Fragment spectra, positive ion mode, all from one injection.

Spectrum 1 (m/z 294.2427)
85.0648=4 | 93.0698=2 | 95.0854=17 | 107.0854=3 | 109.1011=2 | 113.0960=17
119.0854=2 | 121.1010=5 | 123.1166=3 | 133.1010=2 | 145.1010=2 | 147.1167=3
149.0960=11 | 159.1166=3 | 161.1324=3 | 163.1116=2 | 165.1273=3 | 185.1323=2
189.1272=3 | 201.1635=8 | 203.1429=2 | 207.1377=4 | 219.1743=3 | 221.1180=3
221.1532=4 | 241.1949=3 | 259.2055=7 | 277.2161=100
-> Ion C18H32NO2+, likely [M+NH4]+ of C18H28O2; structure open. RT = 636 s.
Peak formulas, by exact mass: 85.0648: C5H9O+; 95.0854: C7H11+ (C11H21NO2 lost); 113.0960: C7H13O+ (C11H19NO lost); 149.0960: C10H13O+ (C8H19NO lost); 201.1635: C15H21+ (C3H11NO2 lost); 221.1532: C14H21O2+ (C4H11N lost); 259.2055: C18H27O+ (H2O + NH3 lost); 277.2161: C18H29O2+ (NH3 lost)

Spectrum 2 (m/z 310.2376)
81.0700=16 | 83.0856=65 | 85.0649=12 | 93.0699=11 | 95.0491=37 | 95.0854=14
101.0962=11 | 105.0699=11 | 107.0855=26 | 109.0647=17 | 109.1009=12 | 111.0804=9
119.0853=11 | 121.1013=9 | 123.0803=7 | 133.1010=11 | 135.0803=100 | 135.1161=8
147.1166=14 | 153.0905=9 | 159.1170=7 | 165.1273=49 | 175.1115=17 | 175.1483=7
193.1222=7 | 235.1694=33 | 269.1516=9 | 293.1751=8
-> Ion formula C18H32NO3+; adduct and structure open. RT = 636 s.
Peak formulas, by exact mass: 81.0700: C6H9+; 83.0856: C6H11+; 85.0649: C5H9O+; 93.0699: C7H9+; 95.0491: C6H7O+; 95.0854: C7H11+; 101.0962: C6H13O+; 105.0699: C8H9+; 107.0855: C8H11+; 109.0647: C7H9O+; 109.1009: C8H13+; 111.0804: C7H11O+ (C11H21NO2 lost); 119.0853: C9H11+ (C9H21NO3 lost); 135.1161: C10H15+ (C8H17NO3 lost); 147.1166: C11H15+ (C7H17NO3 lost); 153.0905: C9H13O2+ (C9H19NO lost); 159.1170: C12H15+ (C6H17NO3 lost); 165.1273: C11H17O+ (C7H15NO2 lost); 175.1483: C13H19+ (C5H13NO3 lost); 193.1222: C12H17O2+ (C6H15NO lost); 235.1694: C15H23O2+ (C3H9NO lost)

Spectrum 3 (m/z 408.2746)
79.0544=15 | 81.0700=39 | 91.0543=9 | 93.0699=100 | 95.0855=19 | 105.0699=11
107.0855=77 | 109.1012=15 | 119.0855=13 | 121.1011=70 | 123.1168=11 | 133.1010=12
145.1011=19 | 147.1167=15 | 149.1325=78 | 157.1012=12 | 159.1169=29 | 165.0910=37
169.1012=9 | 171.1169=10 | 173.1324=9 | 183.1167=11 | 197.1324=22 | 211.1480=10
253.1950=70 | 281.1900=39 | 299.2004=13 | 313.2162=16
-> Ion C23H38NO5+, likely [M+NH4]+ of C23H34O5; structure open. RT = 637 s.
Peak formulas, by exact mass: 79.0544: C6H7+; 81.0700: C6H9+; 91.0543: C7H7+; 93.0699: C7H9+; 95.0855: C7H11+; 105.0699: C8H9+; 107.0855: C8H11+; 109.1012: C8H13+; 119.0855: C9H11+; 123.1168: C9H15+; 145.1011: C11H13+; 147.1167: C11H15+; 149.1325: C11H17+; 157.1012: C12H13+; 159.1169: C12H15+; 165.0910: C10H13O2+; 169.1012: C13H13+; 171.1169: C13H15+; 173.1324: C13H17+; 183.1167: C14H15+; 197.1324: C15H17+; 211.1480: C16H19+ (C7H19NO5 lost); 281.1900: C20H25O+ (C3H13NO4 lost); 299.2004: C20H27O2+ (C3H11NO3 lost); 313.2162: C21H29O2+ (C2H9NO3 lost)

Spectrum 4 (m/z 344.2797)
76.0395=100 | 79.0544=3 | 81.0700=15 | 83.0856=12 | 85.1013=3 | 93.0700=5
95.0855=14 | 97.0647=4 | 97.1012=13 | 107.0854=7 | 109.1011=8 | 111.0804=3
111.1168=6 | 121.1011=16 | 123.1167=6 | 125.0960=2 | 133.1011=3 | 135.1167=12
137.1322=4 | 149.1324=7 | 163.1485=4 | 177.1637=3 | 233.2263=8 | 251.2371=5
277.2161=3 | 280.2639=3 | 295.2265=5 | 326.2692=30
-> Ion formula C19H38NO4+; adduct and structure open. Likely class: Carboxylic acids and derivatives. RT = 639 s.
Peak formulas, by exact mass: 76.0395: C2H6NO2+; 81.0700: C6H9+; 83.0856: C6H11+; 93.0700: C7H9+; 95.0855: C7H11+; 97.1012: C7H13+; 107.0854: C8H11+; 109.1011: C8H13+; 111.1168: C8H15+; 123.1167: C9H15+; 135.1167: C10H15+; 149.1324: C11H17+ (C8H21NO4 lost); 163.1485: C12H19+ (C7H19NO4 lost); 233.2263: C17H29+ (C2H9NO4 lost); 251.2371: C17H31O+ (C2H7NO3 lost); 295.2265: C18H31O3+ (CH7NO lost); 326.2692: C19H36NO3+ (H2O lost)

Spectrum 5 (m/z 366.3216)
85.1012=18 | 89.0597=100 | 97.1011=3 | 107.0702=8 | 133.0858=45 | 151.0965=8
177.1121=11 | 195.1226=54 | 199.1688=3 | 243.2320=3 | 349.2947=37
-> Ion C19H44NO5+, likely [M+NH4]+ of C19H40O5; structure open. RT = 641 s.
Peak formulas, by exact mass: 85.1012: C6H13+; 107.0702: C4H11O3+; 151.0965: C6H15O4+; 195.1226: C8H19O5+ (C11H25N lost); 349.2947: C19H41O5+ (NH3 lost)
Possible structures for C19H40O5 [M+NH4]+ (probability): 2-[2-[2-(2-undecoxyethoxy)ethoxy]ethoxy]ethanol, CCCCCCCCCCCOCCOCCOCCOCCO: 49%; something else: 51%

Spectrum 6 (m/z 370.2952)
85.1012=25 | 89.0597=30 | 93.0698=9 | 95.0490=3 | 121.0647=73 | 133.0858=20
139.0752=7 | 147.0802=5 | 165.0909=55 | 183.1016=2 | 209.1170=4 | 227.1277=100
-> Ion C21H40NO4+, likely [M+NH4]+ of C21H36O4; structure open. Likely class: Phenol ethers. RT = 644 s.
Peak formulas, by exact mass: 85.1012: C6H13+; 93.0698: C7H9+; 121.0647: C8H9O+; 139.0752: C8H11O2+; 147.0802: C10H11O+; 165.0909: C10H13O2+; 227.1277: C12H19O4+ (C9H21N lost)
Possible structures for C21H36O4 [M+NH4]+ (probability): CCCCCCC(C)(C)c1ccc(OCCOCCOCCO)cc1: 29%; something else: 71%

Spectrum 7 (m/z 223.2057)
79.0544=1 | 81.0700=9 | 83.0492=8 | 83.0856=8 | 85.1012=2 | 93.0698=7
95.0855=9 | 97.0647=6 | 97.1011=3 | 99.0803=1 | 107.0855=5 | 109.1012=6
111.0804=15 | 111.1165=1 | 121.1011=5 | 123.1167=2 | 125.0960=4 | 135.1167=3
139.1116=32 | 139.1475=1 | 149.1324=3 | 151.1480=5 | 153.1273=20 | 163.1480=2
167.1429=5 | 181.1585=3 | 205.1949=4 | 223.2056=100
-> Ion C15H27O+, likely [M+H]+ of C15H26O; structure open. RT = 647 s.
Peak formulas, by exact mass: 79.0544: C6H7+ (C9H20O lost); 81.0700: C6H9+ (C9H18O lost); 83.0492: C5H7O+ (C10H20 lost); 83.0856: C6H11+ (C9H16O lost); 85.1012: C6H13+ (C9H14O lost); 93.0698: C7H9+ (C8H18O lost); 95.0855: C7H11+ (C8H16O lost); 97.0647: C6H9O+ (C9H18 lost); 97.1011: C7H13+ (C8H14O lost); 107.0855: C8H11+ (C7H16O lost); 109.1012: C8H13+ (C7H14O lost); 111.0804: C7H11O+ (C8H16 lost); 123.1167: C9H15+ (C6H12O lost); 125.0960: C8H13O+ (C7H14 lost); 135.1167: C10H15+ (C5H12O lost); 139.1116: C9H15O+ (C6H12 lost); 139.1475: C10H19+ (C5H8O lost); 149.1324: C11H17+ (C4H10O lost); 151.1480: C11H19+ (C4H8O lost); 153.1273: C10H17O+ (C5H10 lost); 163.1480: C12H19+ (C3H8O lost); 167.1429: C11H19O+ (C4H8 lost); 181.1585: C12H21O+ (C3H6 lost); 205.1949: C15H25+ (H2O lost); 223.2056: C15H27O+ precursor

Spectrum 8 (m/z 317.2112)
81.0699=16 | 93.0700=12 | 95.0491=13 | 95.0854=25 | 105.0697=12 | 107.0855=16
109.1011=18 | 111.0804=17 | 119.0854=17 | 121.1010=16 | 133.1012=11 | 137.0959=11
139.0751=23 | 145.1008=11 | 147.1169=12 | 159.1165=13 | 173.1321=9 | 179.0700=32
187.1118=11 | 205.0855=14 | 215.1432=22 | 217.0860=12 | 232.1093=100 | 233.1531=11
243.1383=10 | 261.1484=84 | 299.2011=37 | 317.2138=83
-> Not annotated. RT = 647 s

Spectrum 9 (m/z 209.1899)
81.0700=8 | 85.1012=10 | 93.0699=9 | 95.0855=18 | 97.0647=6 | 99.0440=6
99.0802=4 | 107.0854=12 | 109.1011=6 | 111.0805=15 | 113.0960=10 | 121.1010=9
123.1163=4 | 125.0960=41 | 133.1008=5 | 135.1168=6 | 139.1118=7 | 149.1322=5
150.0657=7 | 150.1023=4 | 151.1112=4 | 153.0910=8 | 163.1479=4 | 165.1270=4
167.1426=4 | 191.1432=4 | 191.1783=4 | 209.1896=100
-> Ion formula C14H25O+; adduct and structure open. RT = 650 s.
Peak formulas, by exact mass: 81.0700: C6H9+ (C8H16O lost); 85.1012: C6H13+ (C8H12O lost); 93.0699: C7H9+ (C7H16O lost); 95.0855: C7H11+ (C7H14O lost); 97.0647: C6H9O+ (C8H16 lost); 99.0802: C6H11O+ (C8H14 lost); 107.0854: C8H11+ (C6H14O lost); 109.1011: C8H13+ (C6H12O lost); 111.0805: C7H11O+ (C7H14 lost); 113.0960: C7H13O+ (C7H12 lost); 123.1163: C9H15+ (C5H10O lost); 125.0960: C8H13O+ (C6H12 lost); 135.1168: C10H15+ (C4H10O lost); 139.1118: C9H15O+ (C5H10 lost); 149.1322: C11H17+ (C3H8O lost); 151.1112: C10H15O+ (C4H10 lost); 163.1479: C12H19+ (C2H6O lost); 165.1270: C11H17O+ (C3H8 lost); 167.1426: C11H19O+ (C3H6 lost); 209.1896: C14H25O+ precursor

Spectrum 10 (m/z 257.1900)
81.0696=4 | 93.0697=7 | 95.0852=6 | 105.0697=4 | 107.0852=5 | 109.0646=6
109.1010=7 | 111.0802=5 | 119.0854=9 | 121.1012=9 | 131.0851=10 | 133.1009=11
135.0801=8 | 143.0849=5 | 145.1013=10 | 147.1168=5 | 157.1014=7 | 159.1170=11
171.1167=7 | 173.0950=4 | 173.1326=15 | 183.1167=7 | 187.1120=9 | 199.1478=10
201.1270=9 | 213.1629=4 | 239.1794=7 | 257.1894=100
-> Ion formula C18H25O+; adduct and structure open. Likely class: Prenol lipids. RT = 653 s.
Peak formulas, by exact mass: 81.0696: C6H9+ (C12H16O lost); 93.0697: C7H9+ (C11H16O lost); 95.0852: C7H11+ (C11H14O lost); 105.0697: C8H9+ (C10H16O lost); 107.0852: C8H11+ (C10H14O lost); 109.0646: C7H9O+ (C11H16 lost); 109.1010: C8H13+ (C10H12O lost); 111.0802: C7H11O+ (C11H14 lost); 119.0854: C9H11+ (C9H14O lost); 131.0851: C10H11+ (C8H14O lost); 143.0849: C11H11+ (C7H14O lost); 145.1013: C11H13+ (C7H12O lost); 147.1168: C11H15+ (C7H10O lost); 157.1014: C12H13+ (C6H12O lost); 159.1170: C12H15+ (C6H10O lost); 171.1167: C13H15+ (C5H10O lost); 173.1326: C13H17+ (C5H8O lost); 183.1167: C14H15+ (C4H10O lost); 187.1120: C13H15O+ (C5H10 lost); 199.1478: C15H19+ (C3H6O lost); 201.1270: C14H17O+ (C4H8 lost); 213.1629: C16H21+ (C2H4O lost); 239.1794: C18H23+ (H2O lost); 257.1894: C18H25O+ precursor

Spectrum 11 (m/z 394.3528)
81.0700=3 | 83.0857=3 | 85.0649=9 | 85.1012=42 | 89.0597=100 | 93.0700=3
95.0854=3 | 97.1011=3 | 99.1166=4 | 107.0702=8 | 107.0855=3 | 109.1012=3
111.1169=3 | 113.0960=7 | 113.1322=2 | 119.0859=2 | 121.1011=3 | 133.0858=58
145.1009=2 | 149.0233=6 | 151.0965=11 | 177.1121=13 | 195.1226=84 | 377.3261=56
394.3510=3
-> Ion C21H48NO5+, likely [M+NH4]+ of C21H44O5; structure open. Likely class: Organooxygen compounds. RT = 654 s.
Peak formulas, by exact mass: 85.0649: C5H9O+; 85.1012: C6H13+; 107.0702: C4H11O3+; 113.0960: C7H13O+; 151.0965: C6H15O4+; 195.1226: C8H19O5+ (C13H29N lost); 377.3261: C21H45O5+ (NH3 lost); 394.3510: C21H48NO5+ precursor
Possible structures for C21H44O5 [M+NH4]+ (probability): 2-[2-[2-(2-tridecoxyethoxy)ethoxy]ethoxy]ethanol, CCCCCCCCCCCCCOCCOCCOCCOCCO: 13%; 2-[2-[2-(2-tridecan-7-yloxyethoxy)ethoxy]ethoxy]ethanol, CCCCCCC(CCCCCC)OCCOCCOCCOCCO: 6%; CCCCCCCCCCCC(C)OCCOCCOCCOCCO (in silico): 4%; something else: 77%

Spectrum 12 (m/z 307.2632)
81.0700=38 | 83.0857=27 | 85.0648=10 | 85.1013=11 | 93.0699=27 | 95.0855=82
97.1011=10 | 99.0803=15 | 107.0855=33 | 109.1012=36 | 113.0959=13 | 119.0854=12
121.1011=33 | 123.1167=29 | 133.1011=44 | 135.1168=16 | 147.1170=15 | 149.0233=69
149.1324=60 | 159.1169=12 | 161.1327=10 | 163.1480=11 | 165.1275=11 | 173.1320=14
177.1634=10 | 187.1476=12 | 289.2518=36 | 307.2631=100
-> Ion formula C20H35O2+; adduct and structure open. RT = 655 s.
Peak formulas, by exact mass: 81.0700: C6H9+; 83.0857: C6H11+; 85.0648: C5H9O+; 85.1013: C6H13+; 93.0699: C7H9+; 95.0855: C7H11+; 97.1011: C7H13+; 99.0803: C6H11O+; 107.0855: C8H11+; 109.1012: C8H13+ (C12H22O2 lost); 113.0959: C7H13O+ (C13H22O lost); 119.0854: C9H11+ (C11H24O2 lost); 123.1167: C9H15+ (C11H20O2 lost); 135.1168: C10H15+ (C10H20O2 lost); 147.1170: C11H15+ (C9H20O2 lost); 149.1324: C11H17+ (C9H18O2 lost); 159.1169: C12H15+ (C8H20O2 lost); 161.1327: C12H17+ (C8H18O2 lost); 163.1480: C12H19+ (C8H16O2 lost); 165.1275: C11H17O+ (C9H18O lost); 177.1634: C13H21+ (C7H14O2 lost); 289.2518: C20H33O+ (H2O lost); 307.2631: C20H35O2+ precursor

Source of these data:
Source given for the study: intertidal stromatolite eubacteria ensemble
Mass spectrometer: Q Exactive
Run details: material: pool water (dissolved organic matter); extract: methanol (100%); method: C18 reverse phase, positive ESI, Q Exactive; setting: stromatolite barrage pool; site: S5
Data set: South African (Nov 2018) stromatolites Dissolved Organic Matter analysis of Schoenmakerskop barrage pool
